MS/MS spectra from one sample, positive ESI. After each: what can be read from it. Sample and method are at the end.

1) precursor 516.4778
# dominant
262.253 [C18H32N+]
# intermediate
516.477 [C34H62NO2+ (precursor)] 404.207 94.065 [C6H8N+] 460.267 292.082 197.036 348.144 403.204
# minor
291.078 347.141 95.073 245.227 119.085 133.101 105.070 96.081 95.086 81.070 91.054 93.070 79.054
Annotation?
C34H62NO2+; most likely C34H63NO3 as [M+H-H2O]+. No structure assigned. (p = 0.94). tR 13.3 min.

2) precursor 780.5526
# dominant
184.073 [C5H15NO4P+]
# intermediate
86.096 [C5H12N+] 125.000 [C2H6O4P+]
# minor
650.145 71.073 153.977
Annotation?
Fragments are those of a phosphatidylcholine. Mass fits PC 36:5, C44H78NO8P, as [M+H]+. Sum composition; the individual chains are not resolved. tR 13.3 min.

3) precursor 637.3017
# dominant
559.271 [C35H35N4O3+ (loss of C2H6O3)] 619.292 [C37H39N4O5+ (loss of H2O)] 637.303 [C37H41N4O6+ (precursor)]
# intermediate
473.234 [C31H29N4O+ (loss of C6H12O5)] 587.266 [C36H35N4O4+ (loss of CH6O2)] 485.237 459.219 [C30H27N4O+ (loss of C7H14O5)] 429.209 458.244 [C28H32N3O3+ (loss of C9H9NO3)]
# minor
407.223 503.246 445.237 472.223 457.238 499.217 531.239 421.236 443.224 515.246 476.219 430.219 444.231
Which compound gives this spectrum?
C37H41N4O6+; most likely C37H40N4O6 as [M+H]+. No structure assigned. Likely class: Tetrapyrroles and derivatives. (p = 0.96). tR 13.3 min.

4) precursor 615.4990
# dominant
615.500 [C39H67O5+ (precursor)] 95.086 [C7H11+] 81.070 [C6H9+] 93.070 [C7H9+] 107.085 [C8H11+] 121.101
# intermediate
109.102 [C8H13+] 119.086 [C9H11+] 133.101 [C10H13+] 105.070 [C8H9+] 79.055 [C6H7+] 135.117 131.086 [C10H11+] 597.485 147.117 [C11H15+] 335.256 337.273 [C21H37O3+] 145.101 [C11H13+] 123.117 [C9H15+] 83.086 [C6H11+] 91.054 [C7H7+] 161.132 [C12H17+]
What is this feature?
Ion formula C39H67O5+; adduct and structure open. Likely class: Glycerolipids. (p = 0.99). tR 13.4 min.

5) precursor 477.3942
# dominant
139.075 [C8H11O2+] 477.393 [C30H53O4+ (precursor)] 127.076 [C7H11O2+]
# intermediate
445.367 [C29H49O3+ (loss of CH4O)] 71.086 [C5H11+] 125.060 [C7H9O2+] 177.091 [C11H13O2+] 81.070 [C6H9+] 85.101 [C6H13+] 95.086 [C7H11+] 347.331 [C24H43O+ (loss of C6H10O3)] 123.081 [C8H11O+] 97.101 [C7H13+] 417.370 109.101 [C8H13+] 167.070 [C9H11O3+] 83.086 [C6H11+] 109.065 [C7H9O+] 107.086 [C8H11+] 93.070 [C7H9+] 149.097 [C10H13O+] 121.101
What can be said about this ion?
Ion formula C30H53O4+; adduct and structure open. (p = 0.99). tR 13.4 min.

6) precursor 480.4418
# dominant
208.206 [C14H26N+]
# intermediate
196.206 [C13H26N+] 82.065 [C5H8N+] 226.217 [C14H28NO+]
# minor
95.085 [C7H11+] 462.430 79.054 121.101 480.442 [C30H58NO3+ (precursor)] 93.070 450.428 83.086 109.101
What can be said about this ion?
C30H58NO3+; most likely C30H57NO3 as [M+H]+. No structure assigned. Likely class: Sphingolipids. (p = 0.99). tR 13.4 min.

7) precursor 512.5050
# dominant
512.504 [C32H66NO3+ (precursor)] 283.263 [C18H35O2+] 256.263 [C16H34NO+] 142.939
# intermediate
88.076 [C4H10NO+] 102.091 [C5H12NO+] 70.066 [C4H8N+] 95.086 [C7H11+] 81.070 [C6H9+] 274.275 [C16H36NO2+] 228.233 [C14H30NO+] 71.086 [C5H11+] 109.101 [C8H13+] 417.339 97.101 [C7H13+]
# minor
311.295 [C20H39O2+] 191.107 393.979 83.085 [C6H11+] 137.061
What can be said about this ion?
Ion formula C32H66NO3+; adduct and structure open. (p = 0.99). tR 13.4 min.

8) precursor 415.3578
# dominant
119.086 [C9H11+]
# intermediate
151.076 [C9H11O2+] 191.107 [C12H15O2+] 177.091 [C11H13O2+] 205.123 [C13H17O2+]
# minor
91.054 415.358 [C28H47O2+ (precursor)] 135.080 120.089
What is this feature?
Ion formula C28H47O2+; adduct and structure open. (p = 0.98). tR 13.6 min.

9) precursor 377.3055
# dominant
179.143 [C12H19O+ (loss of C12H22O2)] 377.305 [C24H41O3+ (precursor)]
# intermediate
123.080 [C8H11O+] 109.065 [C7H9O+] 81.070 [C6H9+] 331.263 [C22H35O2+ (loss of C2H6O)] 95.086 [C7H11+]
# minor
71.086 [C5H11+] 93.070 107.086 121.101 193.158 147.117 119.086 105.070 109.101 133.101 167.143
Best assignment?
Ion formula C24H41O3+; adduct and structure open. Likely class: Fatty Acyls. (p = 0.99). tR 13.7 min.

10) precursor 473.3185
# dominant
361.193 [C21H30O3P+ (loss of C8H16)] 249.068 [C13H14O3P+] 305.130 [C17H22O3P+ (loss of C12H24)] 417.255 [C25H38O3P+ (loss of C4H8)]
# intermediate
473.316 [C29H46O3P+ (precursor)]
# minor
173.037 [C7H10O3P+] 147.117
What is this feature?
C29H46O3P+; most likely C29H45O3P as [M+H]+. No structure assigned. Likely class: Benzene and substituted derivatives. (p = 0.92). tR 13.7 min.
Ranked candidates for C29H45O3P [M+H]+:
- CC(C)(C)c1ccc(OP(C)(=O)Oc2ccc(C(C)(C)C)cc2C(C)(C)C)c(C(C)(C)C)c1 (25%)
- bis(2,4-ditert-butylphenyl) methyl phosphite, COP(Oc1ccc(C(C)(C)C)cc1C(C)(C)C)Oc1ccc(C(C)(C)C)cc1C(C)(C)C (14%)
- Cc1cc(C(C)(C)C)c(OP(O)Oc2ccc(C(C)(C)C)cc2C(C)(C)C)c(C(C)(C)C)c1 (11%)
- none of these (50%)

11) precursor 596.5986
# dominant
596.598 [C38H78NO3+ (precursor)] 311.295 [C20H39O2+] 312.326 [C20H42NO+]
# intermediate
89.060 340.357 [C22H46NO+] 283.264 [C18H35O2+] 133.086 88.076 102.091 71.086 [C5H11+] 70.066 85.101 [C6H13+] 177.113
# minor
133.101 [C10H13+] 91.906 274.109 95.086 [C7H11+] 207.971 116.920 142.939
Which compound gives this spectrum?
Ion formula C38H78NO3+; adduct and structure open. Likely class: Fatty Acyls. (p = 1.00). tR 13.8 min.

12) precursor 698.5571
# dominant
262.253 [C18H32N+]
# intermediate
94.065 [C6H8N+] 518.492 [C34H64NO2+ (loss of C6H12O6)] 280.264 [C18H34NO+] 81.070 [C6H9+] 250.253 [C17H32N+] 500.484 [C34H62NO+ (loss of C6H14O7)]
# minor
93.070 [C7H9+] 680.548 [C40H74NO7+ (loss of H2O)] 79.054 82.065 95.085 91.054 109.101 119.085 256.263 96.081 105.070 121.101 245.226 95.073
Best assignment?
C40H76NO8+; most likely C40H75NO8 as [M+H]+. No structure assigned. Likely class: Sphingolipids. (p = 0.99). tR 13.8 min.

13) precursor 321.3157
# dominant
321.315 [C22H41O+ (precursor)] 83.086 [C6H11+] 95.086 [C7H11+] 97.101 [C7H13+] 81.070 [C6H9+] 109.101 [C8H13+]
# intermediate
184.889 303.305 [C22H39+ (loss of H2O)] 135.116 111.117 [C8H15+] 93.070 [C7H9+] 123.117 [C9H15+ (loss of C13H26O)] 79.054 [C6H7+] 107.086 [C8H11+] 149.133 [C11H17+ (loss of C11H24O)] 121.101 71.086 [C5H11+] 85.101 [C6H13+] 137.132 [C10H17+ (loss of C12H24O)]
# minor
111.080 [C7H11O+] 97.065 [C6H9O+] 252.877
Best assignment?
Ion formula C22H41O+; adduct and structure open. Likely class: Fatty Acyls. May be an in-source fragment. (p = 1.00). tR 13.9 min.

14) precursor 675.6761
# dominant
338.342 [C22H44NO+] 83.086 [C6H11+]
# intermediate
321.315 [C22H41O+] 97.101 [C7H13+] 81.070 [C6H9+] 95.085 [C7H11+] 303.304 [C22H39+] 135.117 109.101 [C8H13+] 184.074 111.117 [C8H15+] 121.101 100.075 [C5H10NO+] 149.133 [C11H17+] 107.086 [C8H11+] 71.086 [C5H11+] 97.065 [C6H9O+] 93.070 [C7H9+] 79.054 [C6H7+] 85.101 [C6H13+] 111.080 [C7H11O+] 114.092 [C6H12NO+]
What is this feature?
Ion formula C44H87N2O2+; adduct and structure open. Likely class: Fatty Acyls. (p = 0.99). tR 13.9 min.

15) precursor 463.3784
# dominant
139.075 [C8H11O2+] 445.369 [C29H49O3+ (loss of H2O)] 463.379 [C29H51O4+ (precursor)] 127.075 [C7H11O2+]
# intermediate
81.070 [C6H9+] 417.373 [C28H49O2+ (loss of CH2O2)] 83.086 [C6H11+] 95.086 [C7H11+] 177.091 [C11H13O2+] 97.101 [C7H13+] 71.086 [C5H11+] 113.000 169.027 125.060 [C7H9O2+] 85.101 [C6H13+] 109.065 [C7H9O+] 119.086 [C9H11+] 109.101 [C8H13+] 137.060 [C8H9O2+] 107.086 [C8H11+] 301.290 [C22H37+ (loss of C7H14O4)] 347.328
Annotation?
Ion formula C29H51O4+; adduct and structure open. (p = 0.99). tR 14.0 min.

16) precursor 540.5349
# dominant
540.535 [C34H70NO3+ (precursor)] 256.264 [C16H34NO+] 311.294 [C20H39O2+]
# intermediate
283.263 [C18H35O2+] 284.295 [C18H38NO+] 88.076 [C4H10NO+] 102.091 [C5H12NO+] 70.065 [C4H8N+]
# minor
71.086 [C5H11+] 85.101 [C6H13+] 95.085 [C7H11+] 83.086 [C6H11+] 274.274 [C16H36NO2+] 81.070 302.304 429.217 208.221 367.148
Identity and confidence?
Ion formula C34H70NO3+; adduct and structure open. (p = 0.99). tR 14.0 min.

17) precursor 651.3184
# dominant
559.271 [C35H35N4O3+ (loss of C3H8O3)] 619.290 [C37H39N4O5+ (loss of CH4O)] 651.315 [C38H43N4O6+ (precursor)]
# intermediate
473.233 587.266 [C36H35N4O4+ (loss of C2H8O2)] 503.247 [C37H31N2+ (loss of CH12N2O6)] 549.285 [C34H37N4O3+ (loss of C4H6O3)] 485.237 430.218 [C31H28NO+] 630.451 451.454 291.142 630.604 300.272 138.006
What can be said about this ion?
C38H43N4O6+; most likely C38H42N4O6 as [M+H]+. No structure assigned. Likely class: Tetrapyrroles and derivatives. (p = 0.96). tR 14.1 min.

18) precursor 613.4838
# dominant
613.483 [C39H65O5+ (precursor)] 81.070 [C6H9+] 95.086 [C7H11+] 93.070 [C7H9+] 79.054 [C6H7+] 109.101 [C8H13+] 133.101 [C10H13+] 107.086 [C8H11+] 91.054 [C7H7+] 119.085 [C9H11+] 145.101 [C11H13+] 147.117 [C11H15+] 105.070 [C8H9+] 121.101 131.085 [C10H11+]
# intermediate
135.117 173.132 [C13H17+] 159.117 [C12H15+] 261.221 [C18H29O+] 335.258 [C21H35O3+] 123.117 [C9H15+] 161.133 [C12H17+]
Which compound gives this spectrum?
C39H65O5+; most likely C39H64O5 as [M+H]+. No structure assigned. Likely class: Glycerolipids. (p = 0.95). tR 14.1 min.

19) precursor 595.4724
# dominant
595.472 [C39H63O4+ (precursor)] 81.070 [C6H9+] 95.086 [C7H11+] 93.070 [C7H9+] 79.054 [C6H7+] 121.101
# intermediate
107.086 [C8H11+] 119.086 [C9H11+] 91.054 [C7H7+] 133.101 [C10H13+] 105.070 [C8H9+] 109.101 [C8H13+] 131.086 [C10H11+] 145.101 [C11H13+] 135.117 159.117 [C12H15+] 173.133 [C13H17+] 147.117 [C11H15+] 149.132 [C11H17+] 117.070 [C9H9+] 187.148 [C14H19+] 261.222 [C18H29O+]
Annotation?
Ion formula C39H63O4+; adduct and structure open. Likely class: Glycerolipids. (p = 1.00). tR 14.1 min.

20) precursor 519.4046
# dominant
519.404 [C32H55O5+ (precursor)] 95.086 [C7H11+] 81.070 [C6H9+] 93.070 [C7H9+] 79.054 [C6H7+] 91.054 [C7H7+] 105.070 [C8H9+] 147.117 [C11H15+] 207.138 [C13H19O2+] 171.117 [C13H15+] 71.086 [C5H11+]
# intermediate
119.086 [C9H11+] 95.049 [C6H7O+] 145.101 [C11H13+] 109.101 [C8H13+] 83.086 [C6H11+] 129.070 [C10H9+] 107.086 [C8H11+] 189.128 [C13H17O+] 161.133 [C12H17+] 85.101 [C6H13+] 133.101 [C10H13+]
Identity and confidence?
Best ion formula, uncertain: C32H55O5+. (p = 0.85). tR 14.2 min.

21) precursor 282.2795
# dominant
282.279 [C18H36NO+ (precursor)] 83.086 [C6H11+ (loss of C12H25NO)] 97.101 [C7H13+ (loss of C11H23NO)] 265.252 [C18H33O+ (loss of NH3)] 247.243 [C18H31+ (loss of H2O + NH3)] 81.070 [C6H9+] 95.086 [C7H11+ (loss of C11H25NO)]
# intermediate
135.117 111.081 [C7H11O+ (loss of C11H25N)] 100.076 [C5H10NO+ (loss of C13H26)] 121.101 111.117 [C8H15+ (loss of C10H21NO)] 107.085 [C8H11+ (loss of C10H25NO)] 71.086 [C5H11+] 109.101 [C8H13+ (loss of C10H23NO)] 149.133 [C11H17+ (loss of C7H19NO)] 93.070 97.065 [C6H9O+ (loss of C12H27N)] 125.097 [C8H13O+ (loss of C10H23N)] 114.092 [C6H12NO+ (loss of C12H24)] 85.102 [C6H13+ (loss of C12H23NO)] 207.886
Which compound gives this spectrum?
Level 3: C18H35NO | [M+H]+ | FA 18:1 amide or isomer. The chain is known only by its carbons and double bonds. (fatty acid amide). tR 14.2 min.

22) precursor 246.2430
# dominant
246.243 [C14H32NO2+ (precursor)]
# intermediate
88.076 106.086 228.232 [C14H30NO+ (loss of H2O)] 70.065
# minor
102.091 235.895 124.088
Which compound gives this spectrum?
Ion formula C14H32NO2+; adduct and structure open. (p = 1.00). tR 14.2 min.

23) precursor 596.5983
# dominant
596.599 [C38H78NO3+ (precursor)] 312.327 [C20H42NO+] 311.294 [C20H39O2+]
# intermediate
340.357 [C22H46NO+] 283.264 102.092 88.076 209.095 116.941 289.132 78.914 71.086 [C5H11+]
Annotation?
Ion formula C38H78NO3+; adduct and structure open. Likely class: Fatty Acyls. (p = 1.00). tR 14.2 min.

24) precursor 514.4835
# dominant
496.472 [C31H62NO3+ (loss of H2O)] 224.237 [C15H30N+] 242.248 [C15H32NO+]
# intermediate
81.070 [C6H9+] 95.086 [C7H11+] 70.066 [C4H8N+] 478.460 [C31H60NO2+ (loss of 2 H2O)] 212.238 [C14H30N+] 272.260 107.904 83.085 [C6H11+] 231.942
What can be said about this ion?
C31H64NO4+; most likely C31H63NO4 as [M+H]+. No structure assigned. Likely class: Sphingolipids. (p = 0.98). tR 14.3 min.

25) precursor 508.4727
# dominant
236.237 [C16H30N+]
# intermediate
224.238 [C15H30N+] 82.065 [C5H8N+] 254.248 [C16H32NO+] 490.464 95.086 [C7H11+] 109.101 [C8H13+] 93.070 [C7H9+] 83.086 [C6H11+]
# minor
143.096
Which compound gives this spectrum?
C32H62NO3+; most likely C32H61NO3 as [M+H]+. No structure assigned. Likely class: Sphingolipids. (p = 0.99). tR 14.6 min.

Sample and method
Listed for the study as a whole: Homo sapiens, Solanum lycopersicum
Acquired on: Q Exactive
Run details: group: mixture percent fecal 1_fecal 2_tomato_serum: 20_20_40_20; material: mixture of extracts; method: C18-polar chromatography, positive mode, Q Exactive; extract: 70/30 methanol/water, SPE
Data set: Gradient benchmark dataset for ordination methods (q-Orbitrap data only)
